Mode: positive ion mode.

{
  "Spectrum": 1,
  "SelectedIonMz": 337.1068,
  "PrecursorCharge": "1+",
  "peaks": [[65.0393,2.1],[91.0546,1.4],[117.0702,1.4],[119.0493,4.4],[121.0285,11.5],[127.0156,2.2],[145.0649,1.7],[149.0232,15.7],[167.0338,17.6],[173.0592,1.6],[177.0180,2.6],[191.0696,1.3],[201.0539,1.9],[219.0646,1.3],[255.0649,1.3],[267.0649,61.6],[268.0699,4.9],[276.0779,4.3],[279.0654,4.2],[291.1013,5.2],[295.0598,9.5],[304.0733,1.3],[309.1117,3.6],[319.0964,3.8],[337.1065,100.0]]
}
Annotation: The ion is C20H17O5+. CE 27.5.
Peak formulas, by exact mass: 337.1065: C20H17O5+ (precursor) | 319.0964: C20H15O4+ loss of H2O | 309.1117: C19H17O4+ loss of CO | 295.0598: C17H11O5+ loss of C3H6 | 291.1013: C19H15O3+ loss of CH2O2 | 279.0654: C17H11O4+ loss of C3H6O | 267.0649: C16H11O4+ loss of C4H6O | 177.0180: C9H5O4+ loss of C11H12O | 167.0338: C8H7O4+ loss of C12H10O | 149.0232: C8H5O3+ loss of C12H12O2 | 121.0285: C7H5O2+ | 119.0493: C8H7O+

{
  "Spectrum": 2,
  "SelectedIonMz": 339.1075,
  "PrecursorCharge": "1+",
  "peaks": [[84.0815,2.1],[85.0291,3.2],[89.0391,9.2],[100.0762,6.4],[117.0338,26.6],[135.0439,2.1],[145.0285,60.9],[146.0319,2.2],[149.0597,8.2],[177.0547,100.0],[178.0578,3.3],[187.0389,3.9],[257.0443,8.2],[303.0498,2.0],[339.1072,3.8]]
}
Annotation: The ion is C16H19O8+. Class: Cinnamic acids and derivatives. CE 27.5.
Peak formulas, by exact mass: 339.1072: C16H19O8+ (precursor) | 257.0443: C14H9O5+ loss of C2H10O3 | 177.0547: C10H9O3+ loss of C6H10O5 | 149.0597: C9H9O2+ loss of C7H10O6 | 145.0285: C9H5O2+ loss of C7H14O6 | 117.0338: C8H5O+ | 89.0391: C7H5+

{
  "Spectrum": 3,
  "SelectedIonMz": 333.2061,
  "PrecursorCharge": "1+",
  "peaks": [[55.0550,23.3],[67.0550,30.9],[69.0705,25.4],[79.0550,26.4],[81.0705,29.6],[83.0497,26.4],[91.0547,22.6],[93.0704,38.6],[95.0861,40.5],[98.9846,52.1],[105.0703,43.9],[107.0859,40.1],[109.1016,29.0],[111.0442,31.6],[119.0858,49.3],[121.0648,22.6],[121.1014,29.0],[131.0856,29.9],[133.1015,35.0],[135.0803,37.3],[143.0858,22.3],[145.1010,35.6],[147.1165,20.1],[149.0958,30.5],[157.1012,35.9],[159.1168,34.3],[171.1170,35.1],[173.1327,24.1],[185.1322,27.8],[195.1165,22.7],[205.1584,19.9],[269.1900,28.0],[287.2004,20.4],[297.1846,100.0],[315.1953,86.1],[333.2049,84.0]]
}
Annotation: The ion is C20H29O4+. CE 27.5.
Peak formulas, by exact mass: 333.2049: C20H29O4+ (precursor) | 315.1953: C20H27O3+ loss of H2O | 297.1846: C20H25O2+ loss of 2 H2O | 287.2004: C19H27O2+ loss of CH2O2 | 269.1900: C19H25O+ loss of CH2O2 + H2O | 205.1584: C14H21O+ loss of C6H8O3 | 185.1322: C14H17+ loss of C6H12O4 | 173.1327: C13H17+ loss of C7H12O4 | 171.1170: C13H15+ loss of C7H14O4 | 159.1168: C12H15+ loss of C8H14O4 | 157.1012: C12H13+ loss of C8H16O4 | 149.0958: C10H13O+ loss of C10H16O3 | 147.1165: C11H15+ loss of C9H14O4 | 145.1010: C11H13+ loss of C9H16O4 | 143.0858: C11H11+ loss of C9H18O4 | 135.0803: C9H11O+ loss of C11H18O3 | 133.1015: C10H13+ | 131.0856: C10H11+ | 121.1014: C9H13+ | 121.0648: C8H9O+ | 119.0858: C9H11+ | 111.0442: C6H7O2+ | 109.1016: C8H13+ | 107.0859: C8H11+ | 105.0703: C8H9+ | 95.0861: C7H11+ | 93.0704: C7H9+ | 91.0547: C7H7+ | 83.0497: C5H7O+ | 81.0705: C6H9+ | 79.0550: C6H7+ | 69.0705: C5H9+ | 67.0550: C5H7+ | 55.0550: C4H7+

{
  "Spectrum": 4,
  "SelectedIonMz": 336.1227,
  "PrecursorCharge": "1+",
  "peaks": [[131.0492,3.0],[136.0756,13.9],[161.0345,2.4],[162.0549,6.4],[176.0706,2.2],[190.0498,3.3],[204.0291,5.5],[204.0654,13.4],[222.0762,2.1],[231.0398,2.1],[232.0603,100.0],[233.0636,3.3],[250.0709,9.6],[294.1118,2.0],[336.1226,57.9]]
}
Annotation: The ion is C20H18NO4+. CE 27.5.
Peak formulas, by exact mass: 336.1226: C20H18NO4+ (precursor) | 232.0603: C12H10NO4+ loss of C8H8 | 204.0654: C11H10NO3+ loss of C9H8O | 204.0291: C10H6NO4+ loss of C10H12 | 162.0549: C9H8NO2+ loss of C11H10O2 | 136.0756: C8H10NO+

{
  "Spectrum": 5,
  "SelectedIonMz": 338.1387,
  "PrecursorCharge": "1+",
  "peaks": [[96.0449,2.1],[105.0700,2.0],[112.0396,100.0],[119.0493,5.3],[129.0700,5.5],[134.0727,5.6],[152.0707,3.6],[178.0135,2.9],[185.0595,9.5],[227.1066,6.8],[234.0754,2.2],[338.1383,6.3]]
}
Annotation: The ion is C20H20NO4+. Class: Benzene and substituted derivatives. CE 27.5.
Peak formulas, by exact mass: 338.1383: C20H20NO4+ (precursor) | 227.1066: C15H15O2+ loss of C5H5NO2 | 185.0595: C12H9O2+ loss of C8H11NO2 | 129.0700: C10H9+ | 119.0493: C8H7O+ | 112.0396: C5H6NO2+

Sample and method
Organism listed for the study: Scutellaria barbata
Acquired on: Q Exactive
Study: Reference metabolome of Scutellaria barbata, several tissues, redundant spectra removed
